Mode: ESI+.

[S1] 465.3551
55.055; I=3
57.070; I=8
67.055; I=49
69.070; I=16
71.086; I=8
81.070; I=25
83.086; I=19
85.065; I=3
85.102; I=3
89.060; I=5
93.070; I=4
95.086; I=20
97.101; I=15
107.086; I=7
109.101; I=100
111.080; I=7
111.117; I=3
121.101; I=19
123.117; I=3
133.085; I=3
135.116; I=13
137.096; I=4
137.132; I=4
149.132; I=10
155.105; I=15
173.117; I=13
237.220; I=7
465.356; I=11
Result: Composition C28H49O5+; not identified further. Possibly formed in the source. Estimated probability 0.95. RT 22.7 min.
Peak assignments: 465.356: C28H49O5+ precursor; 237.220: C16H29O+; 173.117: C9H17O3+; 155.105: C9H15O2+; 149.132: C11H17+; 135.116: C10H15+; 121.101: C9H13+; 111.080: C7H11O+; 109.101: C8H13+; 107.086: C8H11+; 97.101: C7H13+; 95.086: C7H11+; 93.070: C7H9+; 83.086: C6H11+; 81.070: C6H9+; 71.086: C5H11+; 69.070: C5H9+; 67.055: C5H7+; 57.070: C4H9+

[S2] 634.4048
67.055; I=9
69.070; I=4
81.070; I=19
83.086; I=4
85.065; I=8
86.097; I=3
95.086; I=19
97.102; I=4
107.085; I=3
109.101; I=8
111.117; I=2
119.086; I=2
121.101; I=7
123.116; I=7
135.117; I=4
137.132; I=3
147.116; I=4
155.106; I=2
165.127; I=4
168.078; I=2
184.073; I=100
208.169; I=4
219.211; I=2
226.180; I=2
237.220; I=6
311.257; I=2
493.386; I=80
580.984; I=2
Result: Composition C32H61NO9P+; not identified further. Estimated probability 0.96. RT 22.8 min.
Peak assignments: 493.386: C30H53O5+; 237.220: C16H29O+; 208.169: C13H22NO+; 184.073: C5H15NO4P+; 147.116: C11H15+; 135.117: C10H15+; 123.116: C9H15+; 121.101: C9H13+; 109.101: C8H13+; 97.102: C7H13+; 95.086: C7H11+; 85.065: C5H9O+; 83.086: C6H11+; 81.070: C6H9+; 69.070: C5H9+; 67.055: C5H7+

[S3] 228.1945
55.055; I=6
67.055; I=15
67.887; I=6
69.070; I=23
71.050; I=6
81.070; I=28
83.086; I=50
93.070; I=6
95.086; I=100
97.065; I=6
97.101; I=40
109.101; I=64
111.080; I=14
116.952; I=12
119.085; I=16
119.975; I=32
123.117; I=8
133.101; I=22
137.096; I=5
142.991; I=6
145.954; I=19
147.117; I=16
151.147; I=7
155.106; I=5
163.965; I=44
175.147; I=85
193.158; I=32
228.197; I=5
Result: Composition C13H26NO2+; not identified further. Possibly formed in the source. Estimated probability 1.00. RT 22.9 min.
Peak assignments: 228.197: C13H26NO2+ precursor; 193.158: C13H21O+ (H2O + NH3 lost); 175.147: C13H19+ (2 H2O + NH3 lost); 155.106: C9H15O2+ (C4H11N lost); 151.147: C11H19+ (C2H7NO2 lost); 147.117: C11H15+ (C2H11NO2 lost); 133.101: C10H13+ (C3H13NO2 lost); 123.117: C9H15+; 119.085: C9H11+; 111.080: C7H11O+; 109.101: C8H13+; 97.101: C7H13+; 97.065: C6H9O+; 95.086: C7H11+; 93.070: C7H9+; 83.086: C6H11+; 81.070: C6H9+; 71.050: C4H7O+; 69.070: C5H9+; 67.055: C5H7+; 55.055: C4H7+

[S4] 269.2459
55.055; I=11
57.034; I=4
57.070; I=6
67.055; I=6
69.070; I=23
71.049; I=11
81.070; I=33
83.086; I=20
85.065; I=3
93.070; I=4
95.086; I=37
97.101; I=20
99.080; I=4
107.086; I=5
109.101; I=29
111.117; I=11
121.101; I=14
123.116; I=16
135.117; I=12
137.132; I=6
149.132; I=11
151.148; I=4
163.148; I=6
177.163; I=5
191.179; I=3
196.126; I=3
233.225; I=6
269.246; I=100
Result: Composition C17H33O2+; not identified further. Estimated probability 1.00. RT 22.4 min.
Peak assignments: 269.246: C17H33O2+ precursor; 233.225: C17H29+ (2 H2O lost); 191.179: C14H23+ (C3H10O2 lost); 151.148: C11H19+; 137.132: C10H17+; 135.117: C10H15+; 123.116: C9H15+; 121.101: C9H13+; 111.117: C8H15+; 109.101: C8H13+; 107.086: C8H11+; 99.080: C6H11O+; 97.101: C7H13+; 95.086: C7H11+; 93.070: C7H9+; 85.065: C5H9O+; 83.086: C6H11+; 81.070: C6H9+; 71.049: C4H7O+; 69.070: C5H9+; 67.055: C5H7+; 57.070: C4H9+; 57.034: C3H5O+; 55.055: C4H7+

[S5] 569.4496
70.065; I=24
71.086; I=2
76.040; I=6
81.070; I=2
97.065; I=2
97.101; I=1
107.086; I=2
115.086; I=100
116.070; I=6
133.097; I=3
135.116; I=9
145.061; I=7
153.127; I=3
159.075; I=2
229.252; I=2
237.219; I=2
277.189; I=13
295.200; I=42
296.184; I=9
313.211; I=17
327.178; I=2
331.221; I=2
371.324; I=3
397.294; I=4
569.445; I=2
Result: C32H61N2O6+; most likely C32H60N2O6 as [M+H]+. No structure assigned. Class: Carboxylic acids and derivatives. Estimated probability 0.93. RT 22.0 min.
Peak assignments: 569.445: C32H61N2O6+ precursor; 313.211: C16H29N2O4+; 296.184: C16H26NO4+; 295.200: C16H27N2O3+; 145.061: C5H9N2O3+; 135.116: C10H15+; 116.070: C5H10NO2+; 115.086: C5H11N2O+; 76.040: C2H6NO2+; 70.065: C4H8N+

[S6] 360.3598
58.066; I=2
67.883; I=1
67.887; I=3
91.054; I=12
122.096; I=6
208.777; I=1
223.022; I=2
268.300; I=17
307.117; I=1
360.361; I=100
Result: Composition C25H46N+; not identified further. Class: Benzene and substituted derivatives. Estimated probability 1.00. RT 23.0 min.
Peak assignments: 360.361: C25H46N+ precursor; 268.300: C18H38N+ (C7H8 lost); 122.096: C8H12N+; 91.054: C7H7+; 58.066: C3H8N+

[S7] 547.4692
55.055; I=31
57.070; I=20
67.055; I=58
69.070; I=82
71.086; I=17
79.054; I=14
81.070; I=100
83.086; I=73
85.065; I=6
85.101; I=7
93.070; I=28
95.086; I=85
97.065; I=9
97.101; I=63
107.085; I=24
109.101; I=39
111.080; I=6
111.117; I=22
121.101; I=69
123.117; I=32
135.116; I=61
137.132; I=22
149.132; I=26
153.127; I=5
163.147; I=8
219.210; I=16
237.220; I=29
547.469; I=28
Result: Composition C35H63O4+; not identified further. Class: Glycerolipids. Estimated probability 0.99. RT 22.6 min.
Peak assignments: 547.469: C35H63O4+ precursor; 237.220: C16H29O+; 219.210: C16H27+; 163.147: C12H19+; 153.127: C10H17O+; 149.132: C11H17+; 137.132: C10H17+; 135.116: C10H15+; 123.117: C9H15+; 121.101: C9H13+; 111.117: C8H15+; 111.080: C7H11O+; 109.101: C8H13+; 107.085: C8H11+; 97.101: C7H13+; 97.065: C6H9O+; 95.086: C7H11+; 93.070: C7H9+; 85.101: C6H13+; 85.065: C5H9O+; 83.086: C6H11+; 81.070: C6H9+; 79.054: C6H7+; 71.086: C5H11+; 69.070: C5H9+; 67.055: C5H7+; 57.070: C4H9+; 55.055: C4H7+

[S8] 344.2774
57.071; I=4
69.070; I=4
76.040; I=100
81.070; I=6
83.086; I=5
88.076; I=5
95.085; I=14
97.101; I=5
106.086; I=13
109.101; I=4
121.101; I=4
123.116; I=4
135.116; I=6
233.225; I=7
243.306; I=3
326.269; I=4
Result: Composition C19H38NO4+; not identified further. Estimated probability 1.00. RT 22.7 min.
Peak assignments: 326.269: C19H36NO3+ (H2O lost); 135.116: C10H15+; 106.086: C4H12NO2+; 97.101: C7H13+; 95.085: C7H11+; 88.076: C4H10NO+; 83.086: C6H11+; 81.070: C6H9+; 76.040: C2H6NO2+

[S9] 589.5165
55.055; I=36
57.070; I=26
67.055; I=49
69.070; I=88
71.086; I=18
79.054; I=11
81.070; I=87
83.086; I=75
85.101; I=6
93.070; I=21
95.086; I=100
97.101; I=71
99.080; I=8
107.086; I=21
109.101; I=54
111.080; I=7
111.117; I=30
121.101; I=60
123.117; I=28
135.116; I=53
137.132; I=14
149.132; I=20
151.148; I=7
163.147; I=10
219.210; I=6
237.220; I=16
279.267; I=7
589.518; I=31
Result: Composition C38H69O4+; not identified further. Class: Glycerolipids. Estimated probability 0.99. RT 22.6 min.
Peak assignments: 589.518: C38H69O4+ precursor; 279.267: C19H35O+; 237.220: C16H29O+; 219.210: C16H27+; 163.147: C12H19+; 151.148: C11H19+; 149.132: C11H17+; 137.132: C10H17+; 135.116: C10H15+; 123.117: C9H15+; 121.101: C9H13+; 111.117: C8H15+; 111.080: C7H11O+; 109.101: C8H13+; 107.086: C8H11+; 99.080: C6H11O+; 97.101: C7H13+; 95.086: C7H11+; 93.070: C7H9+; 85.101: C6H13+; 83.086: C6H11+; 81.070: C6H9+; 79.054: C6H7+; 71.086: C5H11+; 69.070: C5H9+; 67.055: C5H7+; 57.070: C4H9+; 55.055: C4H7+

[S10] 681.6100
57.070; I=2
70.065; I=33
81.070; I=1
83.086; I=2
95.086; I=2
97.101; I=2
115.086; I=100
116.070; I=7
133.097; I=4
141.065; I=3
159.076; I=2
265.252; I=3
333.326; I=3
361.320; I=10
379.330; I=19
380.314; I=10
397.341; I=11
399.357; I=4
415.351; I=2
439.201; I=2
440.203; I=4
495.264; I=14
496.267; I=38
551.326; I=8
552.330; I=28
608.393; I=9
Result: C41H81N2O5+; most likely C41H80N2O5 as [M+H]+. No structure assigned. Class: Carboxylic acids and derivatives. Estimated probability 1.00. RT 22.0 min.
Peak assignments: 399.357: C23H47N2O3+; 397.341: C23H45N2O3+; 380.314: C23H42NO3+; 379.330: C23H43N2O2+; 361.320: C23H41N2O+; 116.070: C5H10NO2+; 115.086: C5H11N2O+; 70.065: C4H8N+
Ranked candidates for C41H80N2O5 [M+H]+: CCCCCCCCCCCCCCCCCC(=O)OC(CCCCCCCCCCCCCCC)CC(=O)NC(CCCN)C(=O)O, p=0.43; CCCCCCCCCCCCCCCCCC(=O)OC(CCCCCCCCC)CCCCCCCC(=O)NC(CCCN)C(=O)O, p=0.06; other, p=0.51

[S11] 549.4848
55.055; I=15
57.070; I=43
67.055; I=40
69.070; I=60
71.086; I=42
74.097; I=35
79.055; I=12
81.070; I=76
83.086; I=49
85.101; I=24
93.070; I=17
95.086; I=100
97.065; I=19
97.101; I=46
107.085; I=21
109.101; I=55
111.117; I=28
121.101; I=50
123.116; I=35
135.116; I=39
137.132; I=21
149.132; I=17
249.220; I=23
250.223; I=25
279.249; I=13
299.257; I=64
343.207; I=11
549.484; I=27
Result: C35H65O4+; most likely C35H66O5 as [M+H-H2O]+. No structure assigned. Class: Glycerolipids. Estimated probability 0.93. RT 22.4 min.
Peak assignments: 549.484: C35H65O4+ precursor; 299.257: C18H35O3+; 249.220: C17H29O+; 149.132: C11H17+; 137.132: C10H17+; 135.116: C10H15+; 123.116: C9H15+; 121.101: C9H13+; 111.117: C8H15+; 109.101: C8H13+; 107.085: C8H11+; 97.101: C7H13+; 97.065: C6H9O+; 95.086: C7H11+; 93.070: C7H9+; 85.101: C6H13+; 83.086: C6H11+; 81.070: C6H9+; 79.055: C6H7+; 71.086: C5H11+; 69.070: C5H9+; 67.055: C5H7+; 57.070: C4H9+; 55.055: C4H7+

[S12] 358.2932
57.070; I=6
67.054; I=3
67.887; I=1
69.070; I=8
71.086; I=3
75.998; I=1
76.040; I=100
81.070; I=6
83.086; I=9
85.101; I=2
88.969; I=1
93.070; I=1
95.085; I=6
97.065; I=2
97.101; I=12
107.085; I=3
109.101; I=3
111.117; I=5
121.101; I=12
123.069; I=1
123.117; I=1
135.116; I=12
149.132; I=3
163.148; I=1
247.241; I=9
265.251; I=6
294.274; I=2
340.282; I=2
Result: Composition C20H40NO4+; not identified further. Class: Carboxylic acids and derivatives. Estimated probability 1.00. RT 23.1 min.
Peak assignments: 247.241: C18H31+; 135.116: C10H15+; 121.101: C9H13+; 111.117: C8H15+; 97.101: C7H13+; 95.085: C7H11+; 83.086: C6H11+; 81.070: C6H9+; 76.040: C2H6NO2+; 69.070: C5H9+; 57.070: C4H9+

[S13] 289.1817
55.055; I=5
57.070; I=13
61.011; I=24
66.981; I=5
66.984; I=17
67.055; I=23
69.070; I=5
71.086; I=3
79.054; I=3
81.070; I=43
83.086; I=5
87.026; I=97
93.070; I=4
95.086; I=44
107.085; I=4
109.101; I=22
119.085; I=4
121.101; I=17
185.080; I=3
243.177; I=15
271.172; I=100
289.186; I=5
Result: Ion formula probably C15H29O3S+. Estimated probability 0.81. RT 22.5 min.
Peak assignments: 289.186: C15H29O3S+ precursor; 271.172: C15H27O2S+ (H2O lost); 243.177: C14H27OS+ (CH2O2 lost); 121.101: C9H13+; 109.101: C8H13+; 107.085: C8H11+; 95.086: C7H11+; 93.070: C7H9+; 87.026: C4H7S+; 83.086: C6H11+; 81.070: C6H9+; 69.070: C5H9+; 67.055: C5H7+; 66.984: H3O2S+; 61.011: C2H5S+; 57.070: C4H9+; 55.055: C4H7+

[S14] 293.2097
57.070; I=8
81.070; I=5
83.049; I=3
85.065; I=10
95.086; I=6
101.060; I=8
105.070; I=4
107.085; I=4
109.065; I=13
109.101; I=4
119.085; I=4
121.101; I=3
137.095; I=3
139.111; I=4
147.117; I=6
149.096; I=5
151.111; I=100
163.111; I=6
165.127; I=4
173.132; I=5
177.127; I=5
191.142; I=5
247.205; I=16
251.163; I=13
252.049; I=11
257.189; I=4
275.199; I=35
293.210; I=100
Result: Composition C18H29O3+; not identified further. Estimated probability 0.99. RT 23.1 min.
Peak assignments: 293.210: C18H29O3+ precursor; 275.199: C18H27O2+ (H2O lost); 251.163: C15H23O3+ (C3H6 lost); 247.205: C17H27O+ (CH2O2 lost); 191.142: C13H19O+; 177.127: C12H17O+; 173.132: C13H17+; 163.111: C11H15O+; 151.111: C10H15O+; 149.096: C10H13O+; 147.117: C11H15+; 109.065: C7H9O+; 101.060: C5H9O2+; 95.086: C7H11+; 85.065: C5H9O+; 81.070: C6H9+; 57.070: C4H9+

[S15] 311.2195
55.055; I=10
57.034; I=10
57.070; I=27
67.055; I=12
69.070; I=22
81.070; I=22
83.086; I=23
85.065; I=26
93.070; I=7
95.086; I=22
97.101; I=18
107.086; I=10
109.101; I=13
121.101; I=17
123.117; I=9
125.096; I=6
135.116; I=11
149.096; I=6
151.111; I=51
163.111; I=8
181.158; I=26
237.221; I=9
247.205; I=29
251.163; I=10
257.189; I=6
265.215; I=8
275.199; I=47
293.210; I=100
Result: Composition C18H31O4+; not identified further. Estimated probability 0.99. RT 23.1 min.
Peak assignments: 293.210: C18H29O3+ (H2O lost); 275.199: C18H27O2+ (2 H2O lost); 265.215: C17H29O2+ (CH2O2 lost); 257.189: C18H25O+ (3 H2O lost); 251.163: C15H23O3+ (C3H8O lost); 247.205: C17H27O+ (CH2O2 + H2O lost); 237.221: C16H29O+ (C2H2O3 lost); 181.158: C12H21O+; 163.111: C11H15O+; 151.111: C10H15O+; 149.096: C10H13O+; 135.116: C10H15+; 125.096: C8H13O+; 123.117: C9H15+; 121.101: C9H13+; 109.101: C8H13+; 107.086: C8H11+; 97.101: C7H13+; 95.086: C7H11+; 93.070: C7H9+; 85.065: C5H9O+; 83.086: C6H11+; 81.070: C6H9+; 69.070: C5H9+; 67.055: C5H7+; 57.070: C4H9+; 57.034: C3H5O+; 55.055: C4H7+

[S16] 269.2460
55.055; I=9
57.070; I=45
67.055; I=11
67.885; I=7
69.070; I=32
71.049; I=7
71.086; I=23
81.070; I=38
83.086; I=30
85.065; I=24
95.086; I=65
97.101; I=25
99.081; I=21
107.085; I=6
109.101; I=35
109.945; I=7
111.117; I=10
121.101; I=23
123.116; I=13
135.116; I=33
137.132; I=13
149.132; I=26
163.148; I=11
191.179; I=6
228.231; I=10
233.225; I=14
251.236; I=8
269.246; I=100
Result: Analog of FA 16:1; mass difference +14.0157, +CH2. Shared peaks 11, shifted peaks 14. So [M+H]+ of C17H32O2. Suggests one more CH2 (methylated form or homolog). The formula is firmer than the structure. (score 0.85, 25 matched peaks). RT 22.8 min.
Peak assignments: 269.246: C17H33O2+ precursor; 251.236: C17H31O+ (H2O lost); 191.179: C14H23+ (C3H10O2 lost); 137.132: C10H17+; 135.116: C10H15+; 123.116: C9H15+; 121.101: C9H13+; 111.117: C8H15+; 109.101: C8H13+; 107.085: C8H11+; 99.081: C6H11O+; 97.101: C7H13+; 95.086: C7H11+; 85.065: C5H9O+; 83.086: C6H11+; 81.070: C6H9+; 71.086: C5H11+; 71.049: C4H7O+; 69.070: C5H9+; 67.055: C5H7+; 57.070: C4H9+; 55.055: C4H7+

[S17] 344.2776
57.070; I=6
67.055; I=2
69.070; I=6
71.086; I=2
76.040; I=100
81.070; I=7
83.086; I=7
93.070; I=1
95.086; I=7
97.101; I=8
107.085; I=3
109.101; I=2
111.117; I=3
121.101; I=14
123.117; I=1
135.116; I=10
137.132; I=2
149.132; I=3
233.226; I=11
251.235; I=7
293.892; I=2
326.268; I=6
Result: Composition C19H38NO4+; not identified further. Class: Carboxylic acids and derivatives. Estimated probability 1.00. RT 22.1 min.
Peak assignments: 326.268: C19H36NO3+ (H2O lost); 233.226: C17H29+; 135.116: C10H15+; 121.101: C9H13+; 97.101: C7H13+; 95.086: C7H11+; 83.086: C6H11+; 81.070: C6H9+; 76.040: C2H6NO2+; 69.070: C5H9+; 57.070: C4H9+

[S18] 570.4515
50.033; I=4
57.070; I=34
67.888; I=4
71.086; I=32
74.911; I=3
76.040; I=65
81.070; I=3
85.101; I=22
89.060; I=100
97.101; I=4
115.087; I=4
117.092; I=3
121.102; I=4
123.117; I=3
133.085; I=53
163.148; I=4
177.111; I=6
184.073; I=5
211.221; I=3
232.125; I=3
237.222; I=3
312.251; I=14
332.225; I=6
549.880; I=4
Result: Composition C29H64NO9+; not identified further. Class: Organooxygen compounds. Estimated probability 1.00. RT 22.7 min.
Peak assignments: 177.111: C8H17O4+; 133.085: C6H13O3+; 97.101: C7H13+; 89.060: C4H9O2+; 85.101: C6H13+; 71.086: C5H11+; 57.070: C4H9+

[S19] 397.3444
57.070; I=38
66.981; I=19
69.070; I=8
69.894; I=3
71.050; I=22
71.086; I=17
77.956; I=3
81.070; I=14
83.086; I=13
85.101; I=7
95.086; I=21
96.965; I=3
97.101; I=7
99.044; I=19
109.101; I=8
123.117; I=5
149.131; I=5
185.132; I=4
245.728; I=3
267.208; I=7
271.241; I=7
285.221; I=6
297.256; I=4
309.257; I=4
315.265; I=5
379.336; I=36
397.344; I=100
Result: Composition C28H45O+; not identified further. Class: Steroids and steroid derivatives. Estimated probability 1.00. RT 23.0 min.
Peak assignments: 397.344: C28H45O+ precursor; 379.336: C28H43+ (H2O lost); 309.257: C23H33+ (C5H12O lost); 285.221: C20H29O+; 271.241: C20H31+; 185.132: C14H17+; 123.117: C9H15+; 109.101: C8H13+; 97.101: C7H13+; 95.086: C7H11+; 85.101: C6H13+; 83.086: C6H11+; 81.070: C6H9+; 71.086: C5H11+; 71.050: C4H7O+; 69.070: C5H9+; 57.070: C4H9+

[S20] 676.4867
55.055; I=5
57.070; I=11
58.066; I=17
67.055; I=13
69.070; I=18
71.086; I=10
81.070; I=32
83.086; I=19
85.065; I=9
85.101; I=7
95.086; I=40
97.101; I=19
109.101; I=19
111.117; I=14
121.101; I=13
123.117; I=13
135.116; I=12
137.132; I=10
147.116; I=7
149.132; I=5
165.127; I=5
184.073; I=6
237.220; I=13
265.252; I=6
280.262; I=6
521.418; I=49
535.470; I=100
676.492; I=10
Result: Composition C36H71NO8P+; not identified further. Class: Glycerophospholipids. Estimated probability 1.00. RT 22.4 min.
Peak assignments: 676.492: C36H71NO8P+ precursor; 535.470: C34H63O4+; 521.418: C32H57O5+; 265.252: C18H33O+; 237.220: C16H29O+; 184.073: C5H15NO4P+; 165.127: C11H17O+; 149.132: C11H17+; 147.116: C11H15+; 137.132: C10H17+; 135.116: C10H15+; 123.117: C9H15+; 121.101: C9H13+; 111.117: C8H15+; 109.101: C8H13+; 97.101: C7H13+; 95.086: C7H11+; 85.101: C6H13+; 85.065: C5H9O+; 83.086: C6H11+; 81.070: C6H9+; 71.086: C5H11+; 69.070: C5H9+; 67.055: C5H7+; 58.066: C3H8N+; 57.070: C4H9+; 55.055: C4H7+

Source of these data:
Source: Lutibacter flavus
Mass spectrometer: Q Exactive Plus
Preparation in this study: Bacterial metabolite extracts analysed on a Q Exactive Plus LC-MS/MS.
Material: bacterial metabolite extract
Setting: Wadden Sea isolate
Dataset: microbeMASST submission MPI Bremen
